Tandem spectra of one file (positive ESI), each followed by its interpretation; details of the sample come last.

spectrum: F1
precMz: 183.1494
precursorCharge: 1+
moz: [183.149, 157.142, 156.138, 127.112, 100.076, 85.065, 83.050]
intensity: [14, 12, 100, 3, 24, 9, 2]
annotation: ["C10H19N2O+ precursor", null, "C9H18NO+ (HCN lost)", null, "C5H10NO+ (C5H9N lost)", "C5H9O+ (C5H10N2 lost)", null]
-> The ion is C10H19N2O+. Estimated probability 1.00. It comes off at 2.9 min.

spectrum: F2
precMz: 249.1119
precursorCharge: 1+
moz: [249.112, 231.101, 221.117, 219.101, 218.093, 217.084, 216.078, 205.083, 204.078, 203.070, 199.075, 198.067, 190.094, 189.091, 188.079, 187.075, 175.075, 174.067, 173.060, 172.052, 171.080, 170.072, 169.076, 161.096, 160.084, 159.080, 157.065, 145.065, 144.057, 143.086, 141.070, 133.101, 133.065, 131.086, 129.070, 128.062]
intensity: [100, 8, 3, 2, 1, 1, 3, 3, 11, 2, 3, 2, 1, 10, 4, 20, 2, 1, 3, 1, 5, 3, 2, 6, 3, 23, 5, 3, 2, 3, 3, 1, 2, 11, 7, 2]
annotation: ["C14H17O4+ precursor", "C14H15O3+ (H2O lost)", "C13H17O3+ (CO lost)", "C13H15O3+ (CH2O lost)", null, null, "C13H12O3+•", null, "C12H12O3+•", "C12H11O3+ (C2H6O lost)", "C13H11O2+ (CH6O2 lost)", null, null, "C12H13O2+ (C2H4O2 lost)", null, "C12H11O2+ (C2H6O2 lost)", "C11H11O2+ (C3H6O2 lost)", null, "C11H9O2+ (C3H8O2 lost)", null, "C12H11O+ (C2H6O3 lost)", "C12H10O+•", null, "C11H13O+ (C3H4O3 lost)", null, "C11H11O+ (C3H6O3 lost)", "C11H9O+ (C3H8O3 lost)", "C10H9O+", "C10H8O+•", "C11H11+", "C11H9+", "C10H13+", "C9H9O+", "C10H11+", "C10H9+", null]
-> The ion is C14H17O4+. Estimated probability 1.00. It comes off at 2.5 min.

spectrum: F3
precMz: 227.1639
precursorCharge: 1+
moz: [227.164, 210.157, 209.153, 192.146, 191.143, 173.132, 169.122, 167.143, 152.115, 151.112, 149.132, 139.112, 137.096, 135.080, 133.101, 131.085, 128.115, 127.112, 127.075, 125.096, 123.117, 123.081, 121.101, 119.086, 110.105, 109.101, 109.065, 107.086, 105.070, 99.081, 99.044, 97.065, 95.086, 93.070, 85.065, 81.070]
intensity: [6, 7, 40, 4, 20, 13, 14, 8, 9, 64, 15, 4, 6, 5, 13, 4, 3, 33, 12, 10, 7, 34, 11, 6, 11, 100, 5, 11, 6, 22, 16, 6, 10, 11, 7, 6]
annotation: ["C13H23O3+ precursor", null, "C13H21O2+ (H2O lost)", null, "C13H19O+ (2 H2O lost)", "C13H17+ (3 H2O lost)", "C10H17O2+ (C3H6O lost)", "C11H19O+ (C2H4O2 lost)", null, "C10H15O+ (C3H8O2 lost)", "C11H17+ (C2H6O3 lost)", "C9H15O+ (C4H8O2 lost)", "C9H13O+ (C4H10O2 lost)", null, "C10H13+ (C3H10O3 lost)", "C10H11+ (C3H12O3 lost)", null, "C8H15O+", "C7H11O2+", null, "C9H15+", "C8H11O+", "C9H13+", "C9H11+", null, "C8H13+", "C7H9O+", "C8H11+", "C8H9+", null, "C5H7O2+", "C6H9O+", "C7H11+", "C7H9+", "C5H9O+", "C6H9+"]
-> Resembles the [M+H]+ spectrum of 7-methylidene-10-oxo-4-propan-2-ylundec-5-enoic acid (C=C(C=CC(CCC(=O)O)C(C)C)CCC(C)=O, m/z 253.1798); the precursor differs by -C2H2. So [M+H]+ of C13H22O3. Treat the relationship as a lead only. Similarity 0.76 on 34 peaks. It comes off at 2.5 min.

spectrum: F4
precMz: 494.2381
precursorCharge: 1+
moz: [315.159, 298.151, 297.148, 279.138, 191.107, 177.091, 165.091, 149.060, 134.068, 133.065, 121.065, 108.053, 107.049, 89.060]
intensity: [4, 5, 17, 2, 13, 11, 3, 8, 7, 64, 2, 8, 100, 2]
annotation: ["C19H23O4+", null, "C19H21O3+", null, "C12H15O2+", "C11H13O2+", "C10H13O2+", "C9H9O2+", null, "C9H9O+", "C8H9O+", null, "C7H7O+", null]
-> [M+NH4]+, C25H32O9, O=C(CCc1ccc(O)cc1)CC(CCc1ccc(O)cc1)OC1OC(CO)C(O)C(O)C1O, 1,7-bis(4-hydroxyphenyl)-5-[(2R,3R,4S,5S,6R)-3,4,5-trihydroxy-6-(hydroxymethyl)oxan-2-yl]oxyheptan-3-one [level 2] No standard was run, so an isomer is possible. It comes off at 2.9 min.

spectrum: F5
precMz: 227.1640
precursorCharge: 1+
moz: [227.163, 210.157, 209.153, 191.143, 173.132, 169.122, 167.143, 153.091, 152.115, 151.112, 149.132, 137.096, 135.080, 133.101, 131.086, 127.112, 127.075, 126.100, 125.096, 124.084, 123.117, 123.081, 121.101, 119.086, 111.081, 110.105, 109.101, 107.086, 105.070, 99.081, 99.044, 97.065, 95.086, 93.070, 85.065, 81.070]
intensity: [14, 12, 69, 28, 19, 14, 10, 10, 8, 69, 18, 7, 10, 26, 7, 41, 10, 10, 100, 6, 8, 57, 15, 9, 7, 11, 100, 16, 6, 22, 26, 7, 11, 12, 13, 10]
annotation: ["C13H23O3+ precursor", null, "C13H21O2+ (H2O lost)", "C13H19O+ (2 H2O lost)", "C13H17+ (3 H2O lost)", "C10H17O2+ (C3H6O lost)", "C11H19O+ (C2H4O2 lost)", "C9H13O2+ (C4H10O lost)", null, "C10H15O+ (C3H8O2 lost)", "C11H17+ (C2H6O3 lost)", "C9H13O+ (C4H10O2 lost)", null, "C10H13+ (C3H10O3 lost)", "C10H11+ (C3H12O3 lost)", "C8H15O+", "C7H11O2+", null, "C8H13O+", null, "C9H15+", "C8H11O+", "C9H13+", "C9H11+", "C7H11O+", null, "C8H13+", "C8H11+", "C8H9+", "C6H11O+", "C5H7O2+", "C6H9O+", "C7H11+", "C7H9+", "C5H9O+", "C6H9+"]
-> Likely formula C13H22O3 ([M+H]+, ion C13H23O3+). Estimated probability 0.91. It comes off at 2.6 min.
Possible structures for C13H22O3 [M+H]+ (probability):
6,6-dimethyl-2,5,10-undecanetrione, CC(=O)CCCC(C)(C)C(=O)CCC(C)=O (0.17)
something else (0.83)

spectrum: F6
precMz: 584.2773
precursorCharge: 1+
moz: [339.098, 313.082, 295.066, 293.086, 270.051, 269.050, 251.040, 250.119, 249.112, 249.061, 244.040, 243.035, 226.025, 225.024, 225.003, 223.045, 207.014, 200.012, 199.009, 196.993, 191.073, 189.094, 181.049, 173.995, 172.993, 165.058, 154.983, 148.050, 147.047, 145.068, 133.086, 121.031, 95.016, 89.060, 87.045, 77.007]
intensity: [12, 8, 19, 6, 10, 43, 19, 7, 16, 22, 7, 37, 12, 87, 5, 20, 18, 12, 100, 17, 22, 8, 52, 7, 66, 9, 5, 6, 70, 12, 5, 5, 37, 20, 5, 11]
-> Unassigned. It comes off at 2.4 min.

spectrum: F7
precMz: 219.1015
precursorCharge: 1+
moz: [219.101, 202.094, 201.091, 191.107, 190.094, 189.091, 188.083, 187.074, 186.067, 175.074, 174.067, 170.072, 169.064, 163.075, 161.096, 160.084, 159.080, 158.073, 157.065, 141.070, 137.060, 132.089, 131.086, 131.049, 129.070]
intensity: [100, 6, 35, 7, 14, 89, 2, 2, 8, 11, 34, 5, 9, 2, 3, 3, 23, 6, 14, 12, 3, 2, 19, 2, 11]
annotation: ["C13H15O3+ precursor", null, "C13H13O2+ (H2O lost)", "C12H15O2+ (CO lost)", null, "C12H13O2+ (CH2O lost)", null, null, null, null, "C11H10O2+•", null, "C12H9O+ (CH6O2 lost)", null, null, null, "C11H11O+ (C2H4O2 lost)", null, "C11H9O+ (C2H6O2 lost)", "C11H9+ (C2H6O3 lost)", null, null, "C10H11+ (C3H4O3 lost)", null, "C10H9+ (C3H6O3 lost)"]
-> The ion is C13H15O3+. Estimated probability 1.00. It comes off at 2.4 min.

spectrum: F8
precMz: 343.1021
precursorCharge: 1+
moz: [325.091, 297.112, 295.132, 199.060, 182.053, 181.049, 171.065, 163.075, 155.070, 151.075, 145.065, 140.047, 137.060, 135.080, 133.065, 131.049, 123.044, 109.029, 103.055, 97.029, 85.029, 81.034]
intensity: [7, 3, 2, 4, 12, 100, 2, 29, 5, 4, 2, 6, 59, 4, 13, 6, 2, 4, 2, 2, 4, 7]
annotation: ["C15H17O8+ (H2O lost)", null, null, "C9H11O5+", null, "C9H9O4+", null, "C10H11O2+", "C8H11O3+", null, null, null, "C8H9O2+", "C9H11O+", "C9H9O+", "C9H7O+", null, "C6H5O2+", null, null, null, "C5H5O+"]
-> The ion is C15H19O9+. Estimated probability 0.97. It comes off at 2.6 min.
Possible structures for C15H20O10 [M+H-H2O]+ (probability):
COc1cc(C(=O)OCC2OC(O)C(O)C(O)C2O)cc(OC)c1O (0.30)
Benzoic acid + 1O, 2MeO, O-Hex, COc1cc(C(=O)OC2OC(CO)C(O)C(O)C2O)cc(OC)c1O (0.06)
something else (0.64)

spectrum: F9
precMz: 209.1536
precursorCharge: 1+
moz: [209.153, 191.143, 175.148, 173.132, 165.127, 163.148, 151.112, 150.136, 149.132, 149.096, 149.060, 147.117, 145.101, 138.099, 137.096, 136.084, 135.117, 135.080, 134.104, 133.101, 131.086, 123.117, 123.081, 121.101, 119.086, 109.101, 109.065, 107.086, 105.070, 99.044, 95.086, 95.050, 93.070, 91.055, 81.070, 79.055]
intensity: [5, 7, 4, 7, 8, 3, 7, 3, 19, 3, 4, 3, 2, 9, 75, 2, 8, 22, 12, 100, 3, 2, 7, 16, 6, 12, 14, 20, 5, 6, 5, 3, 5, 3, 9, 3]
annotation: ["C13H21O2+ precursor", "C13H19O+ (H2O lost)", null, "C13H17+ (2 H2O lost)", "C11H17O+ (C2H4O lost)", null, "C10H15O+ (C3H6O lost)", null, "C11H17+ (C2H4O2 lost)", null, null, null, null, null, "C9H13O+ (C4H8O lost)", null, "C10H15+ (C3H6O2 lost)", "C9H11O+ (C4H10O lost)", null, "C10H13+ (C3H8O2 lost)", null, null, "C8H11O+ (C5H10O lost)", "C9H13+ (C4H8O2 lost)", "C9H11+ (C4H10O2 lost)", "C8H13+", "C7H9O+", "C8H11+", "C8H9+", "C5H7O2+", "C7H11+", null, "C7H9+", null, "C6H9+", null]
-> The ion is C13H21O2+. Estimated probability 1.00. It comes off at 2.7 min.

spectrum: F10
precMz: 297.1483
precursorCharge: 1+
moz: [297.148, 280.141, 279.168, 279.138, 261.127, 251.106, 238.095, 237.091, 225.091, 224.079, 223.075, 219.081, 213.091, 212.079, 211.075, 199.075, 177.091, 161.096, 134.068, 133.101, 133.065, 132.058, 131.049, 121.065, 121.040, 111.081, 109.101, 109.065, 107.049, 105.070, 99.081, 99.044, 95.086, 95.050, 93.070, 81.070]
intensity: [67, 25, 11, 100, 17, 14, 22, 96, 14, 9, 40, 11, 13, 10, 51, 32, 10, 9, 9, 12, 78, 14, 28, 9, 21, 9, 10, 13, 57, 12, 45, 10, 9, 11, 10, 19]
annotation: ["C19H21O3+ precursor", null, null, "C19H19O2+ (H2O lost)", "C19H17O+ (2 H2O lost)", "C17H15O2+ (C2H6O lost)", null, "C16H13O2+ (C3H8O lost)", "C15H13O2+ (C4H8O lost)", null, "C15H11O2+ (C4H10O lost)", "C16H11O+ (C3H10O2 lost)", "C14H13O2+ (C5H8O lost)", null, "C14H11O2+ (C5H10O lost)", "C13H11O2+ (C6H10O lost)", "C11H13O2+", "C11H13O+", null, "C10H13+", "C9H9O+", "C9H8O+•", "C9H7O+", "C8H9O+", null, "C7H11O+", "C8H13+", "C7H9O+", "C7H7O+", "C8H9+", "C6H11O+", "C5H7O2+", "C7H11+", "C6H7O+", "C7H9+", "C6H9+"]
-> The ion is C19H21O3+. Estimated probability 0.98. It comes off at 3.0 min.

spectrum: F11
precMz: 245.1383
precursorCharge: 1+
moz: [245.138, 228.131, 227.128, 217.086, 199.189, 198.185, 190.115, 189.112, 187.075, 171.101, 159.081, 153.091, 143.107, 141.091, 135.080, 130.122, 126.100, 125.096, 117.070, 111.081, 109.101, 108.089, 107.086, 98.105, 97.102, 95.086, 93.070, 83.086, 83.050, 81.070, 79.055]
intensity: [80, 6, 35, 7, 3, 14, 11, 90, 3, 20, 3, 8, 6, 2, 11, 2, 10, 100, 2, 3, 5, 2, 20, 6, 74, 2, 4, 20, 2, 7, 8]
annotation: ["C12H21O5+ precursor", null, "C12H19O4+ (H2O lost)", null, null, null, null, "C9H17O4+ (C3H4O lost)", null, "C9H15O3+ (C3H6O2 lost)", null, "C9H13O2+ (C3H8O3 lost)", "C8H15O2+", null, "C9H11O+", null, null, "C8H13O+", null, null, "C8H13+", null, "C8H11+", null, "C7H13+", null, "C7H9+", "C6H11+", null, "C6H9+", "C6H7+"]
-> The ion is C12H21O5+. Estimated probability 0.99. It comes off at 2.7 min.

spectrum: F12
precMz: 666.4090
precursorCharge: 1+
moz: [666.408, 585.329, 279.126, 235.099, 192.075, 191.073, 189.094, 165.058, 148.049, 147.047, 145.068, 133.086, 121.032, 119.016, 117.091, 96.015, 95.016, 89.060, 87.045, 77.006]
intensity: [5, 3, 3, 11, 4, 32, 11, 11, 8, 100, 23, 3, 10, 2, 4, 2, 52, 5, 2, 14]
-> Not annotated. It comes off at 2.7 min.

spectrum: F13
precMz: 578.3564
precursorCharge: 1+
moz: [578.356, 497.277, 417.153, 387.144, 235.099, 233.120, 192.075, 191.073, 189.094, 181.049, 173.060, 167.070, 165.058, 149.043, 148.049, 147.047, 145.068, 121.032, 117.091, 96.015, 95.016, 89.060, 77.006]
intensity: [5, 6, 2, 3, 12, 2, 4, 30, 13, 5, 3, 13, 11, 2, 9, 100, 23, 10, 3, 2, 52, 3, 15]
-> No annotation. It comes off at 2.5 min.

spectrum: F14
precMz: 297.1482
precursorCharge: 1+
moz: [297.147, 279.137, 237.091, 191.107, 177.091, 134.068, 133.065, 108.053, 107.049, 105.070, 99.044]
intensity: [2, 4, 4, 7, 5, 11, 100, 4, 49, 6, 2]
annotation: ["C19H21O3+ precursor", "C19H19O2+ (H2O lost)", "C16H13O2+ (C3H8O lost)", "C12H15O2+", "C11H13O2+", null, "C9H9O+", null, "C7H7O+", "C8H9+", null]
-> The ion is C19H21O3+. Estimated probability 1.00. It comes off at 2.9 min.

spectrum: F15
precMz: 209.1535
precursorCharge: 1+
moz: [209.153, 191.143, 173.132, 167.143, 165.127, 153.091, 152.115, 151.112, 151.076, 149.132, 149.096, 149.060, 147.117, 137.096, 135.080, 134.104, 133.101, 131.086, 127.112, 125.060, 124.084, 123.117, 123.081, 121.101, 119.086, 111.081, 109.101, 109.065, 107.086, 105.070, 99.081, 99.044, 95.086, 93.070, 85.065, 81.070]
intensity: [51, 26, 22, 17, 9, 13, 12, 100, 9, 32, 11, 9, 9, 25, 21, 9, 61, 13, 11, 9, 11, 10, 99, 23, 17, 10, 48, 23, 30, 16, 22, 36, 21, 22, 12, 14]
annotation: ["C13H21O2+ precursor", "C13H19O+ (H2O lost)", "C13H17+ (2 H2O lost)", "C11H19O+ (C2H2O lost)", "C11H17O+ (C2H4O lost)", "C9H13O2+ (C4H8 lost)", null, "C10H15O+ (C3H6O lost)", "C9H11O2+ (C4H10 lost)", "C11H17+ (C2H4O2 lost)", "C10H13O+ (C3H8O lost)", null, "C11H15+ (C2H6O2 lost)", "C9H13O+ (C4H8O lost)", "C9H11O+ (C4H10O lost)", null, "C10H13+ (C3H8O2 lost)", "C10H11+ (C3H10O2 lost)", "C8H15O+ (C5H6O lost)", "C7H9O2+ (C6H12 lost)", null, "C9H15+ (C4H6O2 lost)", "C8H11O+ (C5H10O lost)", "C9H13+ (C4H8O2 lost)", "C9H11+ (C4H10O2 lost)", "C7H11O+ (C6H10O lost)", "C8H13+", "C7H9O+", "C8H11+", "C8H9+", "C6H11O+", "C5H7O2+", "C7H11+", "C7H9+", "C5H9O+", "C6H9+"]
-> The ion is C13H21O2+. Estimated probability 1.00. It comes off at 2.6 min.

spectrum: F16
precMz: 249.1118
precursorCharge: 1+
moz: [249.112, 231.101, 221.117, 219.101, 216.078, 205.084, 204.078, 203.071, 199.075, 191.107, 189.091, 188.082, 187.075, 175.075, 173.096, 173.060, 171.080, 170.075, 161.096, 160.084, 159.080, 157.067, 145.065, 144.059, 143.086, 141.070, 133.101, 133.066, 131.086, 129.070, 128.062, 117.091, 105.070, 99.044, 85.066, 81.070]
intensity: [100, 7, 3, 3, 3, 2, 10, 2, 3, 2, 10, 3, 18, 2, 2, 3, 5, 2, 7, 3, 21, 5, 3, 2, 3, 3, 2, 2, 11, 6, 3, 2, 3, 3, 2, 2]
annotation: ["C14H17O4+ precursor", "C14H15O3+ (H2O lost)", "C13H17O3+ (CO lost)", "C13H15O3+ (CH2O lost)", "C13H12O3+•", null, "C12H12O3+•", "C12H11O3+ (C2H6O lost)", "C13H11O2+ (CH6O2 lost)", "C12H15O2+ (C2H2O2 lost)", "C12H13O2+ (C2H4O2 lost)", null, "C12H11O2+ (C2H6O2 lost)", "C11H11O2+ (C3H6O2 lost)", "C12H13O+ (C2H4O3 lost)", "C11H9O2+ (C3H8O2 lost)", "C12H11O+ (C2H6O3 lost)", null, "C11H13O+ (C3H4O3 lost)", null, "C11H11O+ (C3H6O3 lost)", null, "C10H9O+", null, "C11H11+", "C11H9+", "C10H13+", null, "C10H11+", "C10H9+", "C10H8+•", "C6H13O2+", "C8H9+", "C5H7O2+", null, "C6H9+"]
-> The ion is C14H17O4+. Estimated probability 1.00. It comes off at 2.4 min.

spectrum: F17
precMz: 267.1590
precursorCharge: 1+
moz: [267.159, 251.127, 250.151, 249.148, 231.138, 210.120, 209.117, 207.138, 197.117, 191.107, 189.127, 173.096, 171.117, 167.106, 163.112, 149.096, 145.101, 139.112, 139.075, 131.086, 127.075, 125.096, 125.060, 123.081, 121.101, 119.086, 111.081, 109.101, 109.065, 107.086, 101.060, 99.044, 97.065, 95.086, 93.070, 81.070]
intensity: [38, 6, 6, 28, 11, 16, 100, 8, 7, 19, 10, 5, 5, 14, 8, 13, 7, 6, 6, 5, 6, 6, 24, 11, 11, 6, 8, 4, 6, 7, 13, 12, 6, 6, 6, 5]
annotation: ["C15H23O4+ precursor", "C14H19O4+ (CH4 lost)", null, "C15H21O3+ (H2O lost)", "C15H19O2+ (2 H2O lost)", null, "C12H17O3+ (C3H6O lost)", "C13H19O2+ (C2H4O2 lost)", "C11H17O3+ (C4H6O lost)", "C12H15O2+ (C3H8O2 lost)", "C13H17O+ (C2H6O3 lost)", "C12H13O+ (C3H10O3 lost)", "C13H15+ (C2H8O4 lost)", "C10H15O2+", "C11H15O+", "C10H13O+", "C11H13+", "C9H15O+", "C8H11O2+", "C10H11+", "C7H11O2+", "C8H13O+", "C7H9O2+", "C8H11O+", "C9H13+", "C9H11+", "C7H11O+", "C8H13+", "C7H9O+", "C8H11+", "C5H9O2+", "C5H7O2+", "C6H9O+", "C7H11+", "C7H9+", "C6H9+"]
-> The ion is C15H23O4+. Estimated probability 1.00. It comes off at 2.8 min.

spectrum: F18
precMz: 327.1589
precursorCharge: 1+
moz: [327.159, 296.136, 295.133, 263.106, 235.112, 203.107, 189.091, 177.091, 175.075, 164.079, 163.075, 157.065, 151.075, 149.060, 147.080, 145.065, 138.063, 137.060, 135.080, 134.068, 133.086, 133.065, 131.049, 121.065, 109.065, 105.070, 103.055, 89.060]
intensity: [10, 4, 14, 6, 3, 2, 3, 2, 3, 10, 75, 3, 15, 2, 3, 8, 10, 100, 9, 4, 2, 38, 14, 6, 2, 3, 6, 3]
annotation: ["C20H23O4+ precursor", null, "C19H19O3+ (CH4O lost)", "C18H15O2+ (C2H8O2 lost)", null, null, null, null, null, null, "C10H11O2+", null, "C9H11O2+", null, null, "C10H9O+", null, "C8H9O2+", "C9H11O+", null, null, "C9H9O+", "C9H7O+", "C8H9O+", null, null, "C8H7+", null]
-> The ion is C20H23O4+. Estimated probability 1.00. It comes off at 2.6 min.
Possible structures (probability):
Secoisolariciresinol, COc1cc(CC(CO)C(CO)Cc2ccc(O)c(OC)c2)ccc1O as [M+H-2H2O]+ (0.30)
COc1ccc2c(c1)CC(C1COc3ccc(OC)cc3C1)CO2 as [M+H]+ (0.03)
something else (0.67)

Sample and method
Species: Homo sapiens
Acquired on: Q Exactive
Preparation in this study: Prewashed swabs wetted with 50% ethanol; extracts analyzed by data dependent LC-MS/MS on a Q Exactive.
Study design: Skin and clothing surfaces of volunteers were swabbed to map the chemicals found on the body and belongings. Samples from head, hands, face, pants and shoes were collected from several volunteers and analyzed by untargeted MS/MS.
Material: skin and surface swab
Extract: 50% ethanol swab
Data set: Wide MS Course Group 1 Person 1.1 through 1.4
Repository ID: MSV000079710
